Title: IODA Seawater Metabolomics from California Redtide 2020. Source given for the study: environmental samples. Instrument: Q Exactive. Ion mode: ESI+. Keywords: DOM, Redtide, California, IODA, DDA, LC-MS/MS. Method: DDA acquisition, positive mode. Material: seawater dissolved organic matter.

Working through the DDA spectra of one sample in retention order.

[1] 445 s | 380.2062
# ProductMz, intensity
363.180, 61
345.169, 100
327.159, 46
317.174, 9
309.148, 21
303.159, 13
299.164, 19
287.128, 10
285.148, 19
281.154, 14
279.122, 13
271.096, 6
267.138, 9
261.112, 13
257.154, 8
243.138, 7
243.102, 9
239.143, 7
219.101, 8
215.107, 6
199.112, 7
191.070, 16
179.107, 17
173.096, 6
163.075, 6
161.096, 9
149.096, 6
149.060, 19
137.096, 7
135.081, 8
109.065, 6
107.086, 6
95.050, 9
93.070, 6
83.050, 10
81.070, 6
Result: Likely formula C20H26O6 ([M+NH4]+, ion C20H30NO6+).

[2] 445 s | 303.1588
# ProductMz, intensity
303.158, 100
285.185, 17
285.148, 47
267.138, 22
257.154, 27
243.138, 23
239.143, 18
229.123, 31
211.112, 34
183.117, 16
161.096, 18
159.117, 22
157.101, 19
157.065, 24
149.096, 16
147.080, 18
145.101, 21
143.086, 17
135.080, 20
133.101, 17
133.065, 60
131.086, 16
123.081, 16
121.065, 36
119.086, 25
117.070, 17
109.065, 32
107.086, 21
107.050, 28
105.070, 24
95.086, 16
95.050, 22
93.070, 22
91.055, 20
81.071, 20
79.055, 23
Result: Composition C18H23O4+; not identified further.

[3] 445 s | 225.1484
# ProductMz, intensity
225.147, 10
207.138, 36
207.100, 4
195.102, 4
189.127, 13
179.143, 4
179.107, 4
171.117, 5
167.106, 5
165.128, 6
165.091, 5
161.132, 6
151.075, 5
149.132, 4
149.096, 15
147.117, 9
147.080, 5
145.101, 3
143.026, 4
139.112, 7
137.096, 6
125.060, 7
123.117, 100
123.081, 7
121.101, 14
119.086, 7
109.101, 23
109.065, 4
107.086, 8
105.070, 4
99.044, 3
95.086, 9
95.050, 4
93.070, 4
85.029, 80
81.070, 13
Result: Composition C13H21O3+; not identified further.

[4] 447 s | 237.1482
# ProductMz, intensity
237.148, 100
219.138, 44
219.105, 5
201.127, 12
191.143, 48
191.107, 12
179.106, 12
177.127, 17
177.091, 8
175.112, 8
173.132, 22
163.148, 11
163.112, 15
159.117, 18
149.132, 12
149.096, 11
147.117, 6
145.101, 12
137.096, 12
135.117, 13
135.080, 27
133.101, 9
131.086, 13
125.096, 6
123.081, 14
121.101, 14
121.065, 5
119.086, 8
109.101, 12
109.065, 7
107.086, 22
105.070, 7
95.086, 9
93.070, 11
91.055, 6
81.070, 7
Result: Likely formula C14H20O3 ([M+H]+, ion C14H21O3+).

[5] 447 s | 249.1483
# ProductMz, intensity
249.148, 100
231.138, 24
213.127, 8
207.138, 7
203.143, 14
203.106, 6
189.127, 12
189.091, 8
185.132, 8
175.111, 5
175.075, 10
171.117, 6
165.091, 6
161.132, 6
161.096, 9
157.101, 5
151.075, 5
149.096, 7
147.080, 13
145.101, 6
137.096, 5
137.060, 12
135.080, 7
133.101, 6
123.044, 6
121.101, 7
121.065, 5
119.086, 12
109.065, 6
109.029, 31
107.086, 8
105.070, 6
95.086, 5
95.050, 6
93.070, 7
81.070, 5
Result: Likely formula C15H20O3 ([M+H]+, ion C15H21O3+).

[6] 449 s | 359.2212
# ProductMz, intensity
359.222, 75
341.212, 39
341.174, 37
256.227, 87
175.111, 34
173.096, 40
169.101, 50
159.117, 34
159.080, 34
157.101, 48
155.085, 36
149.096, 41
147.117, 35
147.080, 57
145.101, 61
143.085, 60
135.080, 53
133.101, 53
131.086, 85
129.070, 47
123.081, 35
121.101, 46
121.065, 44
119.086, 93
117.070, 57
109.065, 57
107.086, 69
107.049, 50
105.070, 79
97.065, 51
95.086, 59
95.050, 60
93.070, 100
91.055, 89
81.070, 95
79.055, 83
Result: Likely formula C22H30O4 ([M+H]+, ion C22H31O4+).
Candidates for C22H30O4 [M+H]+, with the chance of each: Canrenoic acid, CC12CCC(=O)C=C1C=CC1C2CCC2(C)C1CCC2(O)CCC(=O)O 0.24; 13-epi-13-J4-NeuroP, CCC1C(=O)C=CC1C=CC(O)CC=CCC=CCC=CCCC(=O)O 0.04; none of these 0.72

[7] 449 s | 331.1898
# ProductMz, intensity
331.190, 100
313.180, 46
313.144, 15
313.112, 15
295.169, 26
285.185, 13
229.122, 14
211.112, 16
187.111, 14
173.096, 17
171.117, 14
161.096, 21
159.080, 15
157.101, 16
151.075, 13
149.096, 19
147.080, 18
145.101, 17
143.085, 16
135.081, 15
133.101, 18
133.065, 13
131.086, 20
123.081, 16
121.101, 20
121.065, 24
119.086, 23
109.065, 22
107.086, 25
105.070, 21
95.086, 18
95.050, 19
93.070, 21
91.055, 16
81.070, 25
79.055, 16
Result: Composition C20H27O4+; not identified further.

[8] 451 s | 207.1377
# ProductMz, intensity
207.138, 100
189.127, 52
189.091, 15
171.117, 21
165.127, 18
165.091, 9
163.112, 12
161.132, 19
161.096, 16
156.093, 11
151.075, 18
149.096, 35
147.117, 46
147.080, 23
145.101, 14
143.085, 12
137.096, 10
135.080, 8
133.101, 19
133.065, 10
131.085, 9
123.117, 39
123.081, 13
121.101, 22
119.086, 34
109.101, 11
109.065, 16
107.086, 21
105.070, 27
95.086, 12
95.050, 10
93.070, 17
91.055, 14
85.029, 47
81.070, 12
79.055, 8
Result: Composition C13H19O2+; not identified further.

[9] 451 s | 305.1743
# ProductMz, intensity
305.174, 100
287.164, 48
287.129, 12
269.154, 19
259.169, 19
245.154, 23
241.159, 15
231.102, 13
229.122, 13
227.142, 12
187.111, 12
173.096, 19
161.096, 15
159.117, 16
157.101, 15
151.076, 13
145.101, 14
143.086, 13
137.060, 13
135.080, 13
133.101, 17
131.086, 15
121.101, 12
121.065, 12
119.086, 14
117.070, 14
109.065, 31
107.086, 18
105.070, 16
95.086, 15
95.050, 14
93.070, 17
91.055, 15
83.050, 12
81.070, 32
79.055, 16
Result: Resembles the [M+H-2H2O]+ spectrum of Dihydroartemisinin (CC1CCC2C(C)C(O)OC3OC4(C)CCC1C32OO4, m/z 249.1485); the precursor differs by +C3H4O. Ion formula C18H25O4+. The scaffold is a hypothesis.

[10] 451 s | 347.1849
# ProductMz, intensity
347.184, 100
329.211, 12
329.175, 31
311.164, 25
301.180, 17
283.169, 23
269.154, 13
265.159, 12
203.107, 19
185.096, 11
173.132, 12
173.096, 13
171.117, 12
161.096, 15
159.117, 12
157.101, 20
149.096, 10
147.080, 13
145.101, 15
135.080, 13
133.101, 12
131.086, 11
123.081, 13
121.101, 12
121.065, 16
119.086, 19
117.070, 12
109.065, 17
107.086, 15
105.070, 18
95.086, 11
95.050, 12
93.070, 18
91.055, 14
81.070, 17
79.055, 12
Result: Composition C20H27O5+; not identified further.

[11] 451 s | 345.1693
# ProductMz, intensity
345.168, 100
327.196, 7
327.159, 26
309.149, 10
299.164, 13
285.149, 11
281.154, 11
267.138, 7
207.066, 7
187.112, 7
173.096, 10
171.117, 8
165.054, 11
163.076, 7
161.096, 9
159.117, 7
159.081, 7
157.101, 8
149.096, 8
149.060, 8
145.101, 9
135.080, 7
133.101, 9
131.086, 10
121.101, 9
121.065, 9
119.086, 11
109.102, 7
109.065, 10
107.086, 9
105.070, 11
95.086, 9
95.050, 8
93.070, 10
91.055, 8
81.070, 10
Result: Composition C20H25O5+; not identified further.

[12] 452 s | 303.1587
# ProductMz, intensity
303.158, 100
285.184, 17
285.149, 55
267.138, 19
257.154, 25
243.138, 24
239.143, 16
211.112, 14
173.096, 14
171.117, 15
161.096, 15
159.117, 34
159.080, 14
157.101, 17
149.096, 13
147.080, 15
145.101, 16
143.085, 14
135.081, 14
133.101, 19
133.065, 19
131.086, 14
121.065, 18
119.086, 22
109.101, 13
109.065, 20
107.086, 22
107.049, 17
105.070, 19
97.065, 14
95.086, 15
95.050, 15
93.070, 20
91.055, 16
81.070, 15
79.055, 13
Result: Composition C18H23O4+; not identified further.
